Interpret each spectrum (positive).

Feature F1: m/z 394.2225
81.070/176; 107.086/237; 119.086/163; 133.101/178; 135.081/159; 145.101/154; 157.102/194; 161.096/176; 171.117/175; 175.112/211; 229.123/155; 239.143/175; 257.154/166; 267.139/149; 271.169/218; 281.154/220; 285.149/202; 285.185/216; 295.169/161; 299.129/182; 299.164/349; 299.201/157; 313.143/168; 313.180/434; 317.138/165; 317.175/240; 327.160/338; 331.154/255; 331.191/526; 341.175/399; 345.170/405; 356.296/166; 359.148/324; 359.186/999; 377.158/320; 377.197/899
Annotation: Likely formula C21H28O6 ([M+NH4]+, ion C21H32NO6+). Observed at 478 s.
Assigned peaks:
  377.197 C21H29O6+ (NH3 lost)
  359.186 C21H27O5+ (H2O + NH3 lost)
  345.170 C20H25O5+ (CH7NO lost)
  341.175 C21H25O4+ (2 H2O + NH3 lost)
  331.191 C20H27O4+ (CH5NO2 lost)
  331.154 C19H23O5+ (C2H9NO lost)
  327.160 C20H23O4+ (CH9NO2 lost)
  317.175 C19H25O4+ (C2H7NO2 lost)
  317.138 C18H21O5+ (C3H11NO lost)
  313.180 C20H25O3+ (CH7NO3 lost)
  313.143 C19H21O4+ (C2H11NO2 lost)
  299.201 C20H27O2+ (CH5NO4 lost)
  299.164 C19H23O3+ (C2H9NO3 lost)
  299.129 C18H19O4+ (C3H13NO2 lost)
  295.169 C20H23O2+ (CH9NO4 lost)
  285.185 C19H25O2+ (C2H7NO4 lost)
  285.149 C18H21O3+ (C3H11NO3 lost)
  281.154 C19H21O2+ (C2H11NO4 lost)
  271.169 C18H23O2+ (C3H9NO4 lost)
  267.139 C18H19O2+ (C3H13NO4 lost)
  257.154 C17H21O2+ (C4H11NO4 lost)
  229.123 C15H17O2+ (C6H15NO4 lost)
  175.112 C12H15O+
  171.117 C13H15+
  161.096 C11H13O+
  157.102 C12H13+
  135.081 C9H11O+
  133.101 C10H13+
  119.086 C9H11+
  107.086 C8H11+
  81.070 C6H9+

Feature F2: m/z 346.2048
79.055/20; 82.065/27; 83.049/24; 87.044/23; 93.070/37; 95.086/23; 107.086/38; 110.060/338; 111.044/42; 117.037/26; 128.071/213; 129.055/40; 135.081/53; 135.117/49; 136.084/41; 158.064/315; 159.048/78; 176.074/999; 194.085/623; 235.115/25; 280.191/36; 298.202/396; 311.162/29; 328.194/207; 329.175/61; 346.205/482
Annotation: Best ion formula, uncertain: C17H32NO4S+. Observed at 480 s.
Assigned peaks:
  346.205 C17H32NO4S+ precursor
  328.194 C17H30NO3S+ (H2O lost)
  298.202 C16H28NO4+ (CH4S lost)
  194.085 C7H16NO3S+ (C10H16O lost)
  176.074 C7H14NO2S+ (C10H18O2 lost)
  159.048 C7H11O2S+ (C10H21NO2 lost)
  158.064 C7H12NOS+ (C10H20O3 lost)
  135.117 C10H15+
  135.081 C9H11O+
  129.055 C6H9O3+
  128.071 C6H10NO2+
  111.044 C6H7O2+
  110.060 C6H8NO+

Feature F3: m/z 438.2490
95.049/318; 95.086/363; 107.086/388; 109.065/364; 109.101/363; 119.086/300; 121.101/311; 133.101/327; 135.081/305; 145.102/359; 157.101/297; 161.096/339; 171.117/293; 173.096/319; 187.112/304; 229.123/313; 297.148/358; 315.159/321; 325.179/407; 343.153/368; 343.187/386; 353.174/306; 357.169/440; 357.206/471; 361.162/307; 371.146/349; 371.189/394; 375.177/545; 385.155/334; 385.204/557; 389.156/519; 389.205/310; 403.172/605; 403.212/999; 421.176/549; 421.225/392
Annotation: Likely formula C23H32O7 ([M+NH4]+, ion C23H36NO7+). Observed at 481 s.
Assigned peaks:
  403.212 C23H31O6+ (H2O + NH3 lost)
  357.206 C22H29O4+ (CH7NO3 lost)
  353.174 C22H25O4+ (CH11NO3 lost)
  325.179 C21H25O3+ (C2H11NO4 lost)
  229.123 C15H17O2+
  187.112 C13H15O+
  173.096 C12H13O+
  171.117 C13H15+
  161.096 C11H13O+
  157.101 C12H13+
  135.081 C9H11O+
  133.101 C10H13+
  121.101 C9H13+
  119.086 C9H11+
  109.101 C8H13+
  109.065 C7H9O+
  107.086 C8H11+
  95.086 C7H11+
  95.049 C6H7O+

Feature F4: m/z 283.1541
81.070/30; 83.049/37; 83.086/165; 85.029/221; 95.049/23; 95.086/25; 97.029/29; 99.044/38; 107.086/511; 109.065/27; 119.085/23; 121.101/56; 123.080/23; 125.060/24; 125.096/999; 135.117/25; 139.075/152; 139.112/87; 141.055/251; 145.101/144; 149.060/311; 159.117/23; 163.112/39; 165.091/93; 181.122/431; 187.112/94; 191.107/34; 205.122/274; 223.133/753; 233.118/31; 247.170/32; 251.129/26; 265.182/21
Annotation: Composition C15H23O5+; not identified further. Observed at 471 s.
Assigned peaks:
  223.133 C13H19O3+ (C2H4O2 lost)
  205.122 C13H17O2+ (C2H6O3 lost)
  187.112 C13H15O+ (C2H8O4 lost)
  181.122 C11H17O2+ (C4H6O3 lost)
  165.091 C10H13O2+ (C5H10O3 lost)
  149.060 C9H9O2+ (C6H14O3 lost)
  141.055 C7H9O3+ (C8H14O2 lost)
  139.112 C9H15O+ (C6H8O4 lost)
  139.075 C8H11O2+ (C7H12O3 lost)
  125.096 C8H13O+ (C7H10O4 lost)
  121.101 C9H13+ (C6H10O5 lost)
  107.086 C8H11+ (C7H12O5 lost)
  85.029 C4H5O2+ (C11H18O3 lost)
  83.086 C6H11+

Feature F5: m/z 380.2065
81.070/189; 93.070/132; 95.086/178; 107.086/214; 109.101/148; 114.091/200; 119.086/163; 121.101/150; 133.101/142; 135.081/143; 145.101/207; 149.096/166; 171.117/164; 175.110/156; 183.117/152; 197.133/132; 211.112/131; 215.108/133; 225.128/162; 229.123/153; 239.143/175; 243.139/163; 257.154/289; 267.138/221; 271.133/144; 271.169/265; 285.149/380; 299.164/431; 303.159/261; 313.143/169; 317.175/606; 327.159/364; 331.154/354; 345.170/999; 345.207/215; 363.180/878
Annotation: Composition C20H30NO6+; not identified further. Observed at 482 s.
Assigned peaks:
  363.180 C20H27O6+ (NH3 lost)
  345.170 C20H25O5+ (H2O + NH3 lost)
  331.154 C19H23O5+ (CH7NO lost)
  327.159 C20H23O4+ (2 H2O + NH3 lost)
  317.175 C19H25O4+ (CH5NO2 lost)
  313.143 C19H21O4+ (CH9NO2 lost)
  303.159 C18H23O4+ (C2H7NO2 lost)
  299.164 C19H23O3+ (CH7NO3 lost)
  285.149 C18H21O3+ (C2H9NO3 lost)
  271.169 C18H23O2+ (C2H7NO4 lost)
  271.133 C17H19O3+ (C3H11NO3 lost)
  267.138 C18H19O2+ (C2H11NO4 lost)
  257.154 C17H21O2+ (C3H9NO4 lost)
  243.139 C16H19O2+ (C4H11NO4 lost)
  239.143 C17H19O+ (C3H11NO5 lost)
  229.123 C15H17O2+ (C5H13NO4 lost)
  197.133 C15H17+ (C5H13NO6 lost)
  183.117 C14H15+ (C6H15NO6 lost)
  171.117 C13H15+
  149.096 C10H13O+
  135.081 C9H11O+
  133.101 C10H13+
  121.101 C9H13+
  119.086 C9H11+
  109.101 C8H13+
  107.086 C8H11+
  95.086 C7H11+
  93.070 C7H9+
  81.070 C6H9+

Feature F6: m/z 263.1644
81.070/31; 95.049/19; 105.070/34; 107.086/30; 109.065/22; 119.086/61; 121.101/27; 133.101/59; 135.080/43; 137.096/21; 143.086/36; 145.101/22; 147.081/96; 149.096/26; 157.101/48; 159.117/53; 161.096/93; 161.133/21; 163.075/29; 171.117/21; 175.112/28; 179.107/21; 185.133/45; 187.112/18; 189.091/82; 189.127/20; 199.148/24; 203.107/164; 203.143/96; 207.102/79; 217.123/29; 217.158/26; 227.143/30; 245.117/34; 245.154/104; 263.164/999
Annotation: Level 3: related to the [M+H]+ ion of Damsin, C=C1C(=O)OC2C1CCC(C)C1CCC(=O)C12C, with +CH2 (+14.0157 Da). That gives C16H22O3 ([M+H]+). The formula is firmer than the structure. Observed at 484 s.
Assigned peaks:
  263.164 C16H23O3+ precursor
  245.154 C16H21O2+ (H2O lost)
  227.143 C16H19O+ (2 H2O lost)
  217.158 C15H21O+ (CH2O2 lost)
  203.143 C14H19O+ (C2H4O2 lost)
  203.107 C13H15O2+ (C3H8O lost)
  199.148 C15H19+ (CH2O2 + H2O lost)
  189.127 C13H17O+ (C3H6O2 lost)
  189.091 C12H13O2+ (C4H10O lost)
  187.112 C13H15O+ (C3H8O2 lost)
  185.133 C14H17+ (C2H6O3 lost)
  175.112 C12H15O+ (C4H8O2 lost)
  171.117 C13H15+ (C3H8O3 lost)
  161.133 C12H17+ (C4H6O3 lost)
  161.096 C11H13O+ (C5H10O2 lost)
  159.117 C12H15+ (C4H8O3 lost)
  157.101 C12H13+ (C4H10O3 lost)
  149.096 C10H13O+ (C6H10O2 lost)
  147.081 C10H11O+ (C6H12O2 lost)
  143.086 C11H11+ (C5H12O3 lost)
  137.096 C9H13O+ (C7H10O2 lost)
  135.080 C9H11O+ (C7H12O2 lost)
  133.101 C10H13+ (C6H10O3 lost)
  121.101 C9H13+ (C7H10O3 lost)
  119.086 C9H11+ (C7H12O3 lost)
  109.065 C7H9O+ (C9H14O2 lost)
  107.086 C8H11+ (C8H12O3 lost)
  105.070 C8H9+ (C8H14O3 lost)
  81.070 C6H9+ (C10H14O3 lost)

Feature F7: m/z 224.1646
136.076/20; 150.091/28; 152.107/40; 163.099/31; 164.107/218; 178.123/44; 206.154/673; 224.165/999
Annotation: Likely formula C13H21NO2 ([M+H]+, ion C13H22NO2+). Observed at 471 s.
Assigned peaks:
  224.165 C13H22NO2+ precursor
  206.154 C13H20NO+ (H2O lost)
  178.123 C11H16NO+ (C2H6O lost)
  164.107 C10H14NO+ (C3H8O lost)
  152.107 C9H14NO+ (C4H8O lost)
  150.091 C9H12NO+ (C4H10O lost)

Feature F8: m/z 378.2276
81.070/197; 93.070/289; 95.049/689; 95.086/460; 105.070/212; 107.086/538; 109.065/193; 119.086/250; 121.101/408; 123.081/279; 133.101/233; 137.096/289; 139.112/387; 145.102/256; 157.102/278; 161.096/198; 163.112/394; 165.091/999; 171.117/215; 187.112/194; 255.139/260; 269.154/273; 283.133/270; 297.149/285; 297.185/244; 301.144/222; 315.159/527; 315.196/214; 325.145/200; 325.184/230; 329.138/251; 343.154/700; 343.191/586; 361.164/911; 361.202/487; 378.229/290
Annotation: Likely formula C21H28O5 ([M+NH4]+, ion C21H32NO5+). Observed at 486 s.
Assigned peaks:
  378.229 C21H32NO5+ precursor
  361.202 C21H29O5+ (NH3 lost)
  343.191 C21H27O4+ (H2O + NH3 lost)
  315.196 C20H27O3+ (CH5NO2 lost)
  315.159 C19H23O4+ (C2H9NO lost)
  301.144 C18H21O4+ (C3H11NO lost)
  297.185 C20H25O2+ (CH7NO3 lost)
  297.149 C19H21O3+ (C2H11NO2 lost)
  283.133 C18H19O3+ (C3H13NO2 lost)
  269.154 C18H21O2+ (C3H11NO3 lost)
  187.112 C13H15O+ (C8H17NO4 lost)
  171.117 C13H15+
  165.091 C10H13O2+
  163.112 C11H15O+
  161.096 C11H13O+
  157.102 C12H13+
  139.112 C9H15O+
  137.096 C9H13O+
  133.101 C10H13+
  123.081 C8H11O+
  121.101 C9H13+
  119.086 C9H11+
  109.065 C7H9O+
  107.086 C8H11+
  105.070 C8H9+
  95.086 C7H11+
  95.049 C6H7O+
  93.070 C7H9+
  81.070 C6H9+

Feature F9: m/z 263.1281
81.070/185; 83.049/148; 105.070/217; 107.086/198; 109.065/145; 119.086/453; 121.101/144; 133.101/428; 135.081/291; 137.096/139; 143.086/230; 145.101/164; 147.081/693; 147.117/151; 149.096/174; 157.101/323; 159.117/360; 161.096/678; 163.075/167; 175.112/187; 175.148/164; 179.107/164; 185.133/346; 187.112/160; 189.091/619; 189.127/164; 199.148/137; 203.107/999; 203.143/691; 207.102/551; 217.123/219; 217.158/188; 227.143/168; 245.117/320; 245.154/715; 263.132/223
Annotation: Composition C15H19O4+; not identified further. Observed at 484 s.
Assigned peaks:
  245.117 C15H17O3+ (H2O lost)
  217.123 C14H17O2+ (CH2O2 lost)
  207.102 C12H15O3+ (C3H4O lost)
  203.107 C13H15O2+ (C2H4O2 lost)
  189.127 C13H17O+ (C2H2O3 lost)
  189.091 C12H13O2+ (C3H6O2 lost)
  187.112 C13H15O+ (C2H4O3 lost)
  185.133 C14H17+ (CH2O4 lost)
  179.107 C11H15O2+ (C4H4O2 lost)
  175.148 C13H19+ (C2O4 lost)
  175.112 C12H15O+ (C3H4O3 lost)
  163.075 C10H11O2+ (C5H8O2 lost)
  161.096 C11H13O+ (C4H6O3 lost)
  159.117 C12H15+ (C3H4O4 lost)
  157.101 C12H13+ (C3H6O4 lost)
  149.096 C10H13O+ (C5H6O3 lost)
  147.117 C11H15+ (C4H4O4 lost)
  147.081 C10H11O+ (C5H8O3 lost)
  143.086 C11H11+ (C4H8O4 lost)
  137.096 C9H13O+ (C6H6O3 lost)
  135.081 C9H11O+ (C6H8O3 lost)
  133.101 C10H13+ (C5H6O4 lost)
  121.101 C9H13+ (C6H6O4 lost)
  119.086 C9H11+ (C6H8O4 lost)
  109.065 C7H9O+ (C8H10O3 lost)
  107.086 C8H11+ (C7H8O4 lost)
  105.070 C8H9+ (C7H10O4 lost)
  83.049 C5H7O+ (C10H12O3 lost)
  81.070 C6H9+ (C9H10O4 lost)

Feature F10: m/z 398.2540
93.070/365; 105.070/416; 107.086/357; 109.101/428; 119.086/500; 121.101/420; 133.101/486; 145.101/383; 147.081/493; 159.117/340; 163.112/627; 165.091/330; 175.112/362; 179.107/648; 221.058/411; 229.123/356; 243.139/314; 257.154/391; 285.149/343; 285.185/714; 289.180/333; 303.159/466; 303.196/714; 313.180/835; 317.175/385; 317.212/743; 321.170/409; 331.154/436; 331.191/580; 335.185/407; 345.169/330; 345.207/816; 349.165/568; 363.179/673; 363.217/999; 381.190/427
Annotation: Likely formula C21H32O6 ([M+NH4]+, ion C21H36NO6+). Observed at 485 s.
Assigned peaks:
  363.217 C21H31O5+ (H2O + NH3 lost)
  345.207 C21H29O4+ (2 H2O + NH3 lost)
  335.185 C19H27O5+ (C2H9NO lost)
  331.191 C20H27O4+ (CH9NO2 lost)
  321.170 C18H25O5+ (C3H11NO lost)
  317.212 C20H29O3+ (CH7NO3 lost)
  317.175 C19H25O4+ (C2H11NO2 lost)
  313.180 C20H25O3+ (CH11NO3 lost)
  303.196 C19H27O3+ (C2H9NO3 lost)
  303.159 C18H23O4+ (C3H13NO2 lost)
  289.180 C18H25O3+ (C3H11NO3 lost)
  285.185 C19H25O2+ (C2H11NO4 lost)
  285.149 C18H21O3+ (C3H15NO3 lost)
  179.107 C11H15O2+
  175.112 C12H15O+
  165.091 C10H13O2+
  163.112 C11H15O+
  159.117 C12H15+
  147.081 C10H11O+
  133.101 C10H13+
  121.101 C9H13+
  119.086 C9H11+
  109.101 C8H13+
  107.086 C8H11+
  105.070 C8H9+
  93.070 C7H9+

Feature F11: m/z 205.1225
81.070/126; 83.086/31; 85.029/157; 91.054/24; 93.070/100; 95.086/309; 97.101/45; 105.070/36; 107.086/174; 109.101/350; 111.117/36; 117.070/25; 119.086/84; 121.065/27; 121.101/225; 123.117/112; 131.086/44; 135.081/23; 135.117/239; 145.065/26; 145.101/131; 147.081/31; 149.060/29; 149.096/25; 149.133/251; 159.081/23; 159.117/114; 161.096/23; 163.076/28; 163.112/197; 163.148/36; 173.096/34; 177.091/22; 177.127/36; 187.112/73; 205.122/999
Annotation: Composition C13H17O2+; not identified further. Observed at 469 s.
Assigned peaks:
  205.122 C13H17O2+ precursor
  187.112 C13H15O+ (H2O lost)
  177.127 C12H17O+ (CO lost)
  177.091 C11H13O2+ (C2H4 lost)
  173.096 C12H13O+ (CH4O lost)
  163.112 C11H15O+ (C2H2O lost)
  163.076 C10H11O2+ (C3H6 lost)
  161.096 C11H13O+ (C2H4O lost)
  159.117 C12H15+ (CH2O2 lost)
  159.081 C11H11O+ (C2H6O lost)
  149.133 C11H17+ (C2O2 lost)
  149.096 C10H13O+ (C3H4O lost)
  149.060 C9H9O2+ (C4H8 lost)
  147.081 C10H11O+ (C3H6O lost)
  145.065 C10H9O+ (C3H8O lost)
  135.117 C10H15+ (C3H2O2 lost)
  135.081 C9H11O+ (C4H6O lost)
  131.086 C10H11+ (C3H6O2 lost)
  123.117 C9H15+ (C4H2O2 lost)
  121.101 C9H13+ (C4H4O2 lost)
  121.065 C8H9O+ (C5H8O lost)
  119.086 C9H11+ (C4H6O2 lost)
  117.070 C9H9+ (C4H8O2 lost)
  109.101 C8H13+ (C5H4O2 lost)
  107.086 C8H11+ (C5H6O2 lost)
  105.070 C8H9+ (C5H8O2 lost)
  97.101 C7H13+ (C6H4O2 lost)
  95.086 C7H11+ (C6H6O2 lost)
  93.070 C7H9+ (C6H8O2 lost)
  91.054 C7H7+ (C6H10O2 lost)
  85.029 C4H5O2+ (C9H12 lost)
  83.086 C6H11+ (C7H6O2 lost)
  81.070 C6H9+ (C7H8O2 lost)

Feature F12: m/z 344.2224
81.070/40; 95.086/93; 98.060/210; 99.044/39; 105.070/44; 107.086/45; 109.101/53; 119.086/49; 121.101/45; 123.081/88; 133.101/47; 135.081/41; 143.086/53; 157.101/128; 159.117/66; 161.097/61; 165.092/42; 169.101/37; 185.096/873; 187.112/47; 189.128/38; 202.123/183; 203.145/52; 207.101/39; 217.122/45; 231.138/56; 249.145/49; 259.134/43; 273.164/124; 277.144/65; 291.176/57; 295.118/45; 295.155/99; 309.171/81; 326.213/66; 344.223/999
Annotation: Composition C21H30NO3+; not identified further. Observed at 484 s.
Assigned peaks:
  344.223 C21H30NO3+ precursor
  326.213 C21H28NO2+ (H2O lost)
  273.164 C21H21+ (H9NO3 lost)
  259.134 C16H19O3+ (C5H11N lost)
  231.138 C15H19O2+ (C6H11NO lost)
  217.122 C14H17O2+ (C7H13NO lost)
  207.101 C12H15O3+ (C9H15N lost)
  202.123 C13H16NO+ (C8H14O2 lost)
  189.128 C13H17O+ (C8H13NO2 lost)
  187.112 C13H15O+ (C8H15NO2 lost)
  185.096 C13H13O+ (C8H17NO2 lost)
  169.101 C13H13+ (C8H17NO3 lost)
  165.092 C10H13O2+ (C11H17NO lost)
  161.097 C11H13O+ (C10H17NO2 lost)
  159.117 C12H15+ (C9H15NO3 lost)
  157.101 C12H13+ (C9H17NO3 lost)
  143.086 C11H11+
  135.081 C9H11O+
  133.101 C10H13+
  123.081 C8H11O+
  121.101 C9H13+
  119.086 C9H11+
  109.101 C8H13+
  107.086 C8H11+
  105.070 C8H9+
  99.044 C5H7O2+
  98.060 C5H8NO+
  95.086 C7H11+
  81.070 C6H9+

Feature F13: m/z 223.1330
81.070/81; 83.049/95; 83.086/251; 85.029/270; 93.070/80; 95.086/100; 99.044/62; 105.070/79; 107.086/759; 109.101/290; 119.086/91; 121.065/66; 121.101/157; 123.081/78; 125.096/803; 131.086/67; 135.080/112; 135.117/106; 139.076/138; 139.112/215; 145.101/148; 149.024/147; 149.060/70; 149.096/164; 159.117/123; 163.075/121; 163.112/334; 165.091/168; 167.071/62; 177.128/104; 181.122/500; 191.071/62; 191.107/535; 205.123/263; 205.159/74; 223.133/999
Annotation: Composition C13H19O3+; not identified further. Observed at 471 s.
Assigned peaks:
  223.133 C13H19O3+ precursor
  205.123 C13H17O2+ (H2O lost)
  191.107 C12H15O2+ (CH4O lost)
  181.122 C11H17O2+ (C2H2O lost)
  177.128 C12H17O+ (CH2O2 lost)
  167.071 C9H11O3+ (C4H8 lost)
  165.091 C10H13O2+ (C3H6O lost)
  163.112 C11H15O+ (C2H4O2 lost)
  163.075 C10H11O2+ (C3H8O lost)
  159.117 C12H15+ (CH2O2 + H2O lost)
  149.096 C10H13O+ (C3H6O2 lost)
  149.060 C9H9O2+ (C4H10O lost)
  139.112 C9H15O+ (C4H4O2 lost)
  139.076 C8H11O2+ (C5H8O lost)
  135.117 C10H15+ (C3H4O3 lost)
  135.080 C9H11O+ (C4H8O2 lost)
  131.086 C10H11+ (C3H8O3 lost)
  125.096 C8H13O+ (C5H6O2 lost)
  123.081 C8H11O+ (C5H8O2 lost)
  121.101 C9H13+ (C4H6O3 lost)
  121.065 C8H9O+ (C5H10O2 lost)
  119.086 C9H11+ (C4H8O3 lost)
  109.101 C8H13+ (C5H6O3 lost)
  107.086 C8H11+ (C5H8O3 lost)
  105.070 C8H9+ (C5H10O3 lost)
  99.044 C5H7O2+ (C8H12O lost)
  95.086 C7H11+ (C6H8O3 lost)
  93.070 C7H9+ (C6H10O3 lost)
  85.029 C4H5O2+ (C9H14O lost)
  83.086 C6H11+ (C7H8O3 lost)
  83.049 C5H7O+ (C8H12O2 lost)
  81.070 C6H9+ (C7H10O3 lost)

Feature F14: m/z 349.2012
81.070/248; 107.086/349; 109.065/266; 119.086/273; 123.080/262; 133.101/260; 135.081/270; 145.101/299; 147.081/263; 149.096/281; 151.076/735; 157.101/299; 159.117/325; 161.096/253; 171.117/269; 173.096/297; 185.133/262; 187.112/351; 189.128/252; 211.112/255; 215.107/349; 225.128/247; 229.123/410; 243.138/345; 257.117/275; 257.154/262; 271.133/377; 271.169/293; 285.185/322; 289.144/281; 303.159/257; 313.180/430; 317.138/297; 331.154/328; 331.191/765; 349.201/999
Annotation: Composition C20H29O5+; not identified further. Observed at 470 s.
Assigned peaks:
  349.201 C20H29O5+ precursor
  331.191 C20H27O4+ (H2O lost)
  313.180 C20H25O3+ (2 H2O lost)
  303.159 C18H23O4+ (C2H6O lost)
  289.144 C17H21O4+ (C3H8O lost)
  285.185 C19H25O2+ (CH2O2 + H2O lost)
  271.169 C18H23O2+ (C2H6O3 lost)
  271.133 C17H19O3+ (C3H10O2 lost)
  257.154 C17H21O2+ (C3H8O3 lost)
  243.138 C16H19O2+ (C4H10O3 lost)
  229.123 C15H17O2+ (C5H12O3 lost)
  215.107 C14H15O2+ (C6H14O3 lost)
  189.128 C13H17O+ (C7H12O4 lost)
  187.112 C13H15O+ (C7H14O4 lost)
  185.133 C14H17+ (C6H12O5 lost)
  173.096 C12H13O+ (C8H16O4 lost)
  171.117 C13H15+ (C7H14O5 lost)
  161.096 C11H13O+ (C9H16O4 lost)
  159.117 C12H15+ (C8H14O5 lost)
  157.101 C12H13+ (C8H16O5 lost)
  151.076 C9H11O2+ (C11H18O3 lost)
  149.096 C10H13O+
  147.081 C10H11O+
  135.081 C9H11O+
  133.101 C10H13+
  123.080 C8H11O+
  119.086 C9H11+
  109.065 C7H9O+
  107.086 C8H11+
  81.070 C6H9+

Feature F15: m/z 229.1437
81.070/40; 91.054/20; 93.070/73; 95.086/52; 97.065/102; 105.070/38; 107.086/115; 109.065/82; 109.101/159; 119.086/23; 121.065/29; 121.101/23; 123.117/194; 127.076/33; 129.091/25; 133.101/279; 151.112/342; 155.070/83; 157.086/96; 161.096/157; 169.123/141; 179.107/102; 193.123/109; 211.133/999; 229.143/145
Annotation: Likely formula C12H20O4 ([M+H]+, ion C12H21O4+). Observed at 473 s.
Assigned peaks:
  229.143 C12H21O4+ precursor
  211.133 C12H19O3+ (H2O lost)
  193.123 C12H17O2+ (2 H2O lost)
  179.107 C11H15O2+ (CH6O2 lost)
  169.123 C10H17O2+ (C2H4O2 lost)
  161.096 C11H13O+ (CH8O3 lost)
  157.086 C8H13O3+ (C4H8O lost)
  155.070 C8H11O3+ (C4H10O lost)
  151.112 C10H15O+ (C2H6O3 lost)
  133.101 C10H13+ (C2H8O4 lost)
  123.117 C9H15+ (C3H6O4 lost)
  109.101 C8H13+ (C4H8O4 lost)
  109.065 C7H9O+ (C5H12O3 lost)
  107.086 C8H11+ (C4H10O4 lost)
  97.065 C6H9O+ (C6H12O3 lost)
  95.086 C7H11+ (C5H10O4 lost)
  93.070 C7H9+ (C5H12O4 lost)

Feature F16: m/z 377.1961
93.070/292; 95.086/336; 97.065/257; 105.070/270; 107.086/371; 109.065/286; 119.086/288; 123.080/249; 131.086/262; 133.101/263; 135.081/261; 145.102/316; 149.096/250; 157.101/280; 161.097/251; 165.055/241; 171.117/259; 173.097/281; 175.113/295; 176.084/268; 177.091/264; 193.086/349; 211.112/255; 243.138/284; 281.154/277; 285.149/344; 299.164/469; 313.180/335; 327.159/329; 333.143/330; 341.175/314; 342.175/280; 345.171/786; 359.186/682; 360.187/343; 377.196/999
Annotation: Composition C21H29O6+; not identified further. Observed at 472 s.
Assigned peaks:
  377.196 C21H29O6+ precursor
  359.186 C21H27O5+ (H2O lost)
  345.171 C20H25O5+ (CH4O lost)
  341.175 C21H25O4+ (2 H2O lost)
  327.159 C20H23O4+ (CH6O2 lost)
  313.180 C20H25O3+ (CH2O2 + H2O lost)
  299.164 C19H23O3+ (C2H6O3 lost)
  285.149 C18H21O3+ (C3H8O3 lost)
  281.154 C19H21O2+ (C2H8O4 lost)
  243.138 C16H19O2+ (C5H10O4 lost)
  211.112 C15H15O+ (C6H14O5 lost)
  193.086 C11H13O3+ (C10H16O3 lost)
  177.091 C11H13O2+
  175.113 C12H15O+
  173.097 C12H13O+
  171.117 C13H15+
  165.055 C9H9O3+
  161.097 C11H13O+
  157.101 C12H13+
  149.096 C10H13O+
  135.081 C9H11O+
  133.101 C10H13+
  131.086 C10H11+
  123.080 C8H11O+
  119.086 C9H11+
  109.065 C7H9O+
  107.086 C8H11+
  105.070 C8H9+
  97.065 C6H9O+
  95.086 C7H11+
  93.070 C7H9+

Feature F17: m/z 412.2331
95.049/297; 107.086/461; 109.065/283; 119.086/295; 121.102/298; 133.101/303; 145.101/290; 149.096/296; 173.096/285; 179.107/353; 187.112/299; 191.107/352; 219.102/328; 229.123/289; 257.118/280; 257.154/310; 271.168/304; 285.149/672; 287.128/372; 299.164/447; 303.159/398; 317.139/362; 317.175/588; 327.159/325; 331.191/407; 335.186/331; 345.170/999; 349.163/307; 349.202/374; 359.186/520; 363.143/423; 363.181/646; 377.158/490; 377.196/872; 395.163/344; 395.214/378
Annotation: Likely formula C21H30O7 ([M+NH4]+, ion C21H34NO7+). Observed at 483 s.
Assigned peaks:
  377.196 C21H29O6+ (H2O + NH3 lost)
  363.181 C20H27O6+ (CH7NO lost)
  359.186 C21H27O5+ (2 H2O + NH3 lost)
  349.202 C20H29O5+ (CH5NO2 lost)
  345.170 C20H25O5+ (CH9NO2 lost)
  335.186 C19H27O5+ (C2H7NO2 lost)
  331.191 C20H27O4+ (CH7NO3 lost)
  327.159 C20H23O4+ (CH11NO3 lost)
  317.175 C19H25O4+ (C2H9NO3 lost)
  317.139 C18H21O5+ (C3H13NO2 lost)
  303.159 C18H23O4+ (C3H11NO3 lost)
  299.164 C19H23O3+ (C2H11NO4 lost)
  285.149 C18H21O3+ (C3H13NO4 lost)
  219.102 C13H15O3+ (C8H19NO4 lost)
  191.107 C12H15O2+
  187.112 C13H15O+
  179.107 C11H15O2+
  173.096 C12H13O+
  149.096 C10H13O+
  133.101 C10H13+
  121.102 C9H13+
  119.086 C9H11+
  109.065 C7H9O+
  107.086 C8H11+
  95.049 C6H7O+

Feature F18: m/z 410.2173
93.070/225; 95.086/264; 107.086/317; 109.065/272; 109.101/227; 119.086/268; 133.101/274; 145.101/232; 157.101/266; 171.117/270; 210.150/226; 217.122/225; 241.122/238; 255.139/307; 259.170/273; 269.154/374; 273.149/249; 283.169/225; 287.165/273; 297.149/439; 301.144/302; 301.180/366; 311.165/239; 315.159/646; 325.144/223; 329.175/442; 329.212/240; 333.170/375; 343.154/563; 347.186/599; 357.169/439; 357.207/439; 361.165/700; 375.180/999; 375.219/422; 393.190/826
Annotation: Composition C21H32NO7+; not identified further. Observed at 483 s.
Assigned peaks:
  393.190 C21H29O7+ (NH3 lost)
  375.180 C21H27O6+ (H2O + NH3 lost)
  361.165 C20H25O6+ (CH7NO lost)
  357.169 C21H25O5+ (2 H2O + NH3 lost)
  347.186 C20H27O5+ (CH5NO2 lost)
  343.154 C20H23O5+ (CH9NO2 lost)
  333.170 C19H25O5+ (C2H7NO2 lost)
  329.175 C20H25O4+ (CH7NO3 lost)
  325.144 C20H21O4+ (CH11NO3 lost)
  315.159 C19H23O4+ (C2H9NO3 lost)
  311.165 C20H23O3+ (CH9NO4 lost)
  301.180 C19H25O3+ (C2H7NO4 lost)
  301.144 C18H21O4+ (C3H11NO3 lost)
  297.149 C19H21O3+ (C2H11NO4 lost)
  287.165 C18H23O3+ (C3H9NO4 lost)
  283.169 C19H23O2+ (C2H9NO5 lost)
  273.149 C17H21O3+ (C4H11NO4 lost)
  269.154 C18H21O2+ (C3H11NO5 lost)
  259.170 C17H23O2+ (C4H9NO5 lost)
  217.122 C14H17O2+ (C7H15NO5 lost)
  210.150 C12H20NO2+
  171.117 C13H15+
  157.101 C12H13+
  133.101 C10H13+
  119.086 C9H11+
  109.101 C8H13+
  109.065 C7H9O+
  107.086 C8H11+
  95.086 C7H11+
  93.070 C7H9+

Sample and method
Source given for the study: Ocean Environmental Samples
Mass spectrometer: Q Exactive
Sample metadata: method: Q Exactive
Study: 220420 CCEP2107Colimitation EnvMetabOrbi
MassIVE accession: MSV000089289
